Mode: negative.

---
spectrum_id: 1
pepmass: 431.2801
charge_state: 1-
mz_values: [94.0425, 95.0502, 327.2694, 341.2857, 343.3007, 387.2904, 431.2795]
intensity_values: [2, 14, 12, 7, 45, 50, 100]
annotation: [null, "C6H7O-", "C23H35O-", "C24H37O-", "C24H39O-", "C25H39O3-", "C26H39O5- (precursor)"]
Assignment: Ion C26H39O5-, likely [M-H]- of C26H40O5; structure open.

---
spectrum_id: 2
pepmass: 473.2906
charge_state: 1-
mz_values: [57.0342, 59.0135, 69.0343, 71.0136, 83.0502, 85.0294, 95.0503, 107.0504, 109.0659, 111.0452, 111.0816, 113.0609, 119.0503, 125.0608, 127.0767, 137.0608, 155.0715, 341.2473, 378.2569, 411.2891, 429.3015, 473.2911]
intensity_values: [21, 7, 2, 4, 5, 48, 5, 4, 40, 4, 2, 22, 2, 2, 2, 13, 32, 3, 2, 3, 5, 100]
annotation: ["C3H5O-", "C2H3O2-", "C4H5O-", "C3H3O2-", "C5H7O-", "C4H5O2-", "C6H7O-", "C7H7O-", "C7H9O-", "C6H7O2-", null, "C6H9O2-", "C8H7O-", null, null, "C8H9O2-", "C8H11O3-", null, null, null, "C27H41O4-", "C28H41O6- (precursor)"]
Assignment: Composition C28H41O6-; not identified further. Class: Organooxygen compounds.

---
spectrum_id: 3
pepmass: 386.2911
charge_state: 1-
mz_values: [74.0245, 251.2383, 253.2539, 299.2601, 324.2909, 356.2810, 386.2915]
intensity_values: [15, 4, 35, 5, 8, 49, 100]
annotation: ["C2H4NO2-", "C17H31O-", "C17H33O-", "C18H35O3-", "C20H38NO2-", "C20H38NO4-", "C21H40NO5- (precursor)"]
Assignment: Ion C21H40NO5-, likely [M-H]- of C21H41NO5; structure open. Class: Fatty Acyls.
Chance of each structure for C21H41NO5 [M-H]-: CCCCCCCCCCCCCCCCC(O)C(=O)NC(CO)C(=O)O (in silico) (0.19); Mycestericin F, CCCCCCC(=O)CCCCCCCCCCC(O)C(N)(CO)C(=O)O (0.03); other (0.78)

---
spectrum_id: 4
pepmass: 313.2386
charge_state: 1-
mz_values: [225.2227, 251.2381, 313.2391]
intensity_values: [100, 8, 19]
annotation: ["C15H29O-", "C17H31O-", "C18H33O4- (precursor)"]
Assignment: Composition C18H33O4-; not identified further. May be an in-source fragment.

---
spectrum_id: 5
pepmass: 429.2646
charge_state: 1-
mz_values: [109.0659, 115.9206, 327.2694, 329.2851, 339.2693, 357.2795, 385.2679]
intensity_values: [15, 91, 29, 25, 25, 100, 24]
annotation: ["C7H9O-", null, "C23H35O-", "C23H37O-", "C24H35O-", "C24H37O2-", null]
Assignment: Ion C26H37O5-, likely [M-H]- of C26H38O5; structure open.

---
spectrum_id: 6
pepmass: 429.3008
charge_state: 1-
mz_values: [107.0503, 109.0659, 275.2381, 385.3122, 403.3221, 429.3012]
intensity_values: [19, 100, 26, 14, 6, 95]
annotation: ["C7H7O-", "C7H9O-", "C19H31O-", "C26H41O2-", null, "C27H41O4- (precursor)"]
Assignment: Composition C27H41O4-; not identified further.

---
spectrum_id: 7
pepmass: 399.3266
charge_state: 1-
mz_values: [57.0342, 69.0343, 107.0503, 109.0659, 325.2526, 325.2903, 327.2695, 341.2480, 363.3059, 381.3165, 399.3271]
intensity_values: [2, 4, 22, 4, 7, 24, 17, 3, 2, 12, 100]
annotation: ["C3H5O-", "C4H5O-", "C7H7O-", "C7H9O-", null, "C24H37-", "C23H35O-", "C23H33O2-", "C27H39-", "C27H41O-", "C27H43O2- (precursor)"]
Assignment: Composition C27H43O2-; not identified further. Class: Steroids and steroid derivatives.

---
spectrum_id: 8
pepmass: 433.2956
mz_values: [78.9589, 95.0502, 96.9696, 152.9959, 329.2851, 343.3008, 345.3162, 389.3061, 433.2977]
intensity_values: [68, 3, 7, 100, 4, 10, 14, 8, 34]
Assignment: No annotation.

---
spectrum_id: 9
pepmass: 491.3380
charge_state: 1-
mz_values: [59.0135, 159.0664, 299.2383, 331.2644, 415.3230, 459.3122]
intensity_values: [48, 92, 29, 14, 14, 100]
annotation: ["C2H3O2-", "C7H11O4-", "C21H31O-", "C22H35O2-", "C27H43O3-", "C28H43O5-"]
Assignment: Best ion formula, uncertain: C29H47O6-.

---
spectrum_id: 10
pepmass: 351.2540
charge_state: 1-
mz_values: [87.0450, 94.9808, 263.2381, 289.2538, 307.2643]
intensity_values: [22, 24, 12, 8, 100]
annotation: ["C4H7O2-", null, "C18H31O-", "C20H33O-", "C20H35O2-"]
Assignment: Ion C21H35O4-, likely [M-H]- of C21H36O4; structure open.

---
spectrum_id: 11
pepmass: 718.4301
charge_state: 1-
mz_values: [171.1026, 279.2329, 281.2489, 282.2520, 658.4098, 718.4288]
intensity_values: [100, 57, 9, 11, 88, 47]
annotation: ["C9H15O3-", "C18H31O2-", "C18H33O2-", null, "C34H61NO9P-", "C36H65NO11P- (precursor)"]
Assignment: Composition C36H65NO11P-; not identified further. Class: Glycerophospholipids.

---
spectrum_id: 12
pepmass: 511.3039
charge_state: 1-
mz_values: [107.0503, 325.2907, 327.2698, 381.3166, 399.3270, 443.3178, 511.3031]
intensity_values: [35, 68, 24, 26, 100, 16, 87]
annotation: ["C7H7O-", "C24H37-", "C23H35O-", "C27H41O-", "C27H43O2-", "C28H43O4-", "C29H44NaO6- (precursor)"]
Assignment: Ion C29H44NaO6-, likely [M-H+HCOONa]- of C28H44O4; structure open. This ion alone may not settle the call.

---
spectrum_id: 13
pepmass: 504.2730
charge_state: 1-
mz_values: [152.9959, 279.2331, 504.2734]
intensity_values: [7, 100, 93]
annotation: ["C3H6O5P-", "C18H31O2-", "C24H43NO8P- (precursor)"]
Assignment: Ion C24H43NO8P-, likely [M-H]- of C24H44NO8P; structure open. Class: Glycerophospholipids.
Chance of each structure for C24H44NO8P [M-H]-: CCCCCC=CCC=CCCCCCCCC(=O)OCC(O)COP(=O)(O)OCCNC=O (in silico) (0.18); CCCCC=CCC=CCCCCCCCC(=O)NCCOP(=O)(O)OCC(O)COC(C)=O (0.06); other (0.76)

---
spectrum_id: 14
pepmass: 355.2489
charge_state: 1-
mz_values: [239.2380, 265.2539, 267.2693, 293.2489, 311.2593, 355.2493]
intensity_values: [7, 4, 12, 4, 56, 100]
annotation: ["C16H31O-", "C18H33O-", "C18H35O-", "C19H33O2-", "C19H35O3-", "C20H35O5- (precursor)"]
Assignment: Ion C20H35O5-, likely [M-H]- of C20H36O5; structure open.

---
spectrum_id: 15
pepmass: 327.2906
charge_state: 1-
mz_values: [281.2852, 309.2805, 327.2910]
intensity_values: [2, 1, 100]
annotation: ["C19H37O-", "C20H37O2-", "C20H39O3- (precursor)"]
Assignment: Composition C20H39O3-; not identified further. Class: Fatty Acyls.

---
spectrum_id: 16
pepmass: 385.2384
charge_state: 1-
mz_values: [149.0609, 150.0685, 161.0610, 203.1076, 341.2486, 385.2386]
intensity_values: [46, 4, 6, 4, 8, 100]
annotation: ["C9H9O2-", null, "C10H9O2-", "C13H15O2-", "C23H33O2-", "C24H33O4- (precursor)"]
Assignment: Composition C24H33O4-; not identified further. Class: Prenol lipids.

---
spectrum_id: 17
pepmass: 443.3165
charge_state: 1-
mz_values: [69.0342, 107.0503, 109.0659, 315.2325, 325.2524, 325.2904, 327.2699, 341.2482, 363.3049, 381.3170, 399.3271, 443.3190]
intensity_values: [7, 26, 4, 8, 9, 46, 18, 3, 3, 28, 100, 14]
annotation: ["C4H5O-", "C7H7O-", "C7H9O-", "C21H31O2-", null, "C24H37-", "C23H35O-", null, null, "C27H41O-", "C27H43O2-", "C28H43O4- (precursor)"]
Assignment: Composition C28H43O4-; not identified further. Class: Steroids and steroid derivatives. Co-elutes with scan 12, which gives this ion as a fragment: possibly formed in the source.

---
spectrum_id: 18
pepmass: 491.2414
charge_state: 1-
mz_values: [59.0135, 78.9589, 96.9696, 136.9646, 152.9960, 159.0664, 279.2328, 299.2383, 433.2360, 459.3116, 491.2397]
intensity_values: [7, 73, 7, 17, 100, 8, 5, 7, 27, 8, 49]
annotation: ["C2H3O2-", "O3P-", "H2O4P-", "C2H2O5P-", "C3H6O5P-", "C7H11O4-", "C18H31O2-", "C21H31O-", "C21H38O7P-", null, "C23H40O9P- (precursor)"]
Assignment: Ion C23H40O9P-, likely [M-H]- of C23H41O9P; structure open. Class: Glycerophospholipids.
Chance of each structure for C23H41O9P [M-H]-: CCCCCC=CCC=CCCCCCCCC(=O)OCC(O)COP(=O)(O)OCC(=O)O (in silico) (0.10); other (0.90)
